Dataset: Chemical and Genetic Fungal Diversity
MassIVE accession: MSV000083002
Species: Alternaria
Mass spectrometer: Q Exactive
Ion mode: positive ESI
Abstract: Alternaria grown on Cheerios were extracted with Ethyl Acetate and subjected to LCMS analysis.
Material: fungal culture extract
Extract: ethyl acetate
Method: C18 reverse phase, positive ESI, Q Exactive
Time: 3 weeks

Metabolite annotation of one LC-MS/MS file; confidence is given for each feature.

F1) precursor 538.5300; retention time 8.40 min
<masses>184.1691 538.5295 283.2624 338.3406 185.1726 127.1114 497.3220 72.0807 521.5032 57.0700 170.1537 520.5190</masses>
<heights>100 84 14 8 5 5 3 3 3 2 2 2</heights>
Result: C33H68N3O2+; most likely C33H67N3O2 as [M+H]+. No structure assigned. Class: Fatty Acyls.
Candidates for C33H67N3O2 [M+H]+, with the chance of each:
- CCCCCCCCCCCCCCCCCC(=O)NCCCCNCCCNC(=O)CCCCCCC (in silico) 0.18
- other 0.82
Peaks:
- m/z 538.5295 C33H68N3O2+ precursor
- m/z 338.3406 C22H44NO+
- m/z 283.2624 C18H35O2+
- m/z 184.1691 C11H22NO+
- m/z 127.1114 C8H15O+

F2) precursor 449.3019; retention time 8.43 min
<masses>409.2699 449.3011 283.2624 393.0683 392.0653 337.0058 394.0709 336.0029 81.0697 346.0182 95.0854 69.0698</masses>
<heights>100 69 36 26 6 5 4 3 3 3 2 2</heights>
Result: The ion is C28H42NaO3+. Another ion of the same compound would help confirm this.
Peaks:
- m/z 449.3011 C28H42NaO3+ precursor
- m/z 409.2699 C25H38NaO3+ (loss of C3H4)
- m/z 283.2624 C18H35O2+

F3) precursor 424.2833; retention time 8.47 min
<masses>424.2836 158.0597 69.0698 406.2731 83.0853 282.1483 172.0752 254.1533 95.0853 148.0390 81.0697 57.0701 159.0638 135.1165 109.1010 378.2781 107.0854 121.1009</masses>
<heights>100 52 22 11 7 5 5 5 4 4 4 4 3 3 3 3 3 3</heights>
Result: The ion is C27H38NO3+.
Peaks:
- m/z 424.2836 C27H38NO3+ precursor
- m/z 406.2731 C27H36NO2+ (loss of H2O)
- m/z 378.2781 C26H36NO+ (loss of CH2O2)
- m/z 282.1483 C18H20NO2+
- m/z 254.1533 C17H20NO+
- m/z 172.0752 C11H10NO+
- m/z 158.0597 C10H8NO+
- m/z 148.0390 C8H6NO2+
- m/z 135.1165 C10H15+
- m/z 109.1010 C8H13+
- m/z 107.0854 C8H11+
- m/z 95.0853 C7H11+
- m/z 83.0853 C6H11+
- m/z 81.0697 C6H9+
- m/z 69.0698 C5H9+
- m/z 57.0701 C4H9+

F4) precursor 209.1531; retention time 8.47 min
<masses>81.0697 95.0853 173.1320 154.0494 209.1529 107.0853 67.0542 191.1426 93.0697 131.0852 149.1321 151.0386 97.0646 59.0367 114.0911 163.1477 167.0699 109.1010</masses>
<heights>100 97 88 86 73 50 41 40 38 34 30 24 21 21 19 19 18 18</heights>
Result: The ion is C13H21O2+.
Peaks:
- m/z 209.1529 C13H21O2+ precursor
- m/z 191.1426 C13H19O+ (loss of H2O)
- m/z 173.1320 C13H17+ (loss of 2 H2O)
- m/z 163.1477 C12H19+ (loss of CH2O2)
- m/z 149.1321 C11H17+ (loss of C2H4O2)
- m/z 131.0852 C10H11+ (loss of C3H10O2)
- m/z 109.1010 C8H13+
- m/z 107.0853 C8H11+
- m/z 97.0646 C6H9O+
- m/z 95.0853 C7H11+
- m/z 93.0697 C7H9+
- m/z 81.0697 C6H9+
- m/z 67.0542 C5H7+

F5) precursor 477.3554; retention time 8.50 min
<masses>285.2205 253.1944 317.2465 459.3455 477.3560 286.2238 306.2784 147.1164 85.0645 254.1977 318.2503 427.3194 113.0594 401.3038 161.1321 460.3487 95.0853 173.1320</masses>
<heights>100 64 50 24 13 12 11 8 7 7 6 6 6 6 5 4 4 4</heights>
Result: The ion is C29H49O5+.
Peaks:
- m/z 477.3560 C29H49O5+ precursor
- m/z 459.3455 C29H47O4+ (loss of H2O)
- m/z 427.3194 C28H43O3+ (loss of CH6O2)
- m/z 401.3038 C26H41O3+ (loss of C3H8O2)
- m/z 317.2465 C21H33O2+
- m/z 285.2205 C20H29O+
- m/z 253.1944 C19H25+
- m/z 173.1320 C13H17+
- m/z 161.1321 C12H17+
- m/z 147.1164 C11H15+
- m/z 113.0594 C6H9O2+
- m/z 95.0853 C7H11+
- m/z 85.0645 C5H9O+

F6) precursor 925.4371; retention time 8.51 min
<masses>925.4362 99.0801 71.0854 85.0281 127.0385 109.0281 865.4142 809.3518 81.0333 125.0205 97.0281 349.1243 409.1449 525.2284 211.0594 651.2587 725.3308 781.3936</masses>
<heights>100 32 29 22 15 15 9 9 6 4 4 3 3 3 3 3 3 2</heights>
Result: C44H70NaO19+; most likely C44H70O19 as [M+Na]+. No structure assigned.
Peaks:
- m/z 925.4362 C44H70NaO19+ precursor
- m/z 865.4142 C42H66NaO17+ (loss of C2H4O2)
- m/z 809.3518 C38H58NaO17+
- m/z 781.3936 C38H62NaO15+
- m/z 651.2587 C30H44NaO14+
- m/z 525.2284 C24H38NaO11+
- m/z 409.1449 C18H26NaO9+
- m/z 349.1243 C16H22NaO7+
- m/z 211.0594 C10H11O5+
- m/z 127.0385 C6H7O3+
- m/z 125.0205 C4H6NaO3+
- m/z 109.0281 C6H5O2+
- m/z 99.0801 C6H11O+
- m/z 97.0281 C5H5O2+
- m/z 85.0281 C4H5O2+
- m/z 81.0333 C5H5O+
- m/z 71.0854 C5H11+

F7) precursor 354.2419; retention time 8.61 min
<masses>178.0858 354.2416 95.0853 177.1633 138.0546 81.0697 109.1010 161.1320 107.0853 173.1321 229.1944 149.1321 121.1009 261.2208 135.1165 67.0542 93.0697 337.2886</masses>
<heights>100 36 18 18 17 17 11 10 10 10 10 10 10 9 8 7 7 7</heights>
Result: The ion is C23H32NO2+.
Peaks:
- m/z 354.2416 C23H32NO2+ precursor
- m/z 261.2208 C18H29O+ (loss of C5H3NO)
- m/z 229.1944 C17H25+
- m/z 178.0858 C10H12NO2+
- m/z 177.1633 C13H21+
- m/z 173.1321 C13H17+
- m/z 161.1320 C12H17+
- m/z 149.1321 C11H17+
- m/z 138.0546 C7H8NO2+
- m/z 135.1165 C10H15+
- m/z 109.1010 C8H13+
- m/z 107.0853 C8H11+
- m/z 95.0853 C7H11+
- m/z 93.0697 C7H9+
- m/z 81.0697 C6H9+
- m/z 67.0542 C5H7+

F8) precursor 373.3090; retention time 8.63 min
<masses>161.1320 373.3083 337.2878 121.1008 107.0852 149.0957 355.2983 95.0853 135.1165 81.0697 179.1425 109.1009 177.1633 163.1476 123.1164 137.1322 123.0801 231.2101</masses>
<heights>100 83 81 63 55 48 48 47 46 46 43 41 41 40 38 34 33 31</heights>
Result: C25H41O2+; most likely C25H40O2 as [M+H]+. No structure assigned.
Peaks:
- m/z 373.3083 C25H41O2+ precursor
- m/z 355.2983 C25H39O+ (loss of H2O)
- m/z 337.2878 C25H37+ (loss of 2 H2O)
- m/z 231.2101 C17H27+
- m/z 179.1425 C12H19O+
- m/z 177.1633 C13H21+
- m/z 163.1476 C12H19+
- m/z 161.1320 C12H17+
- m/z 149.0957 C10H13O+
- m/z 137.1322 C10H17+
- m/z 135.1165 C10H15+
- m/z 123.1164 C9H15+
- m/z 123.0801 C8H11O+
- m/z 109.1009 C8H13+
- m/z 107.0852 C8H11+
- m/z 95.0853 C7H11+
- m/z 81.0697 C6H9+
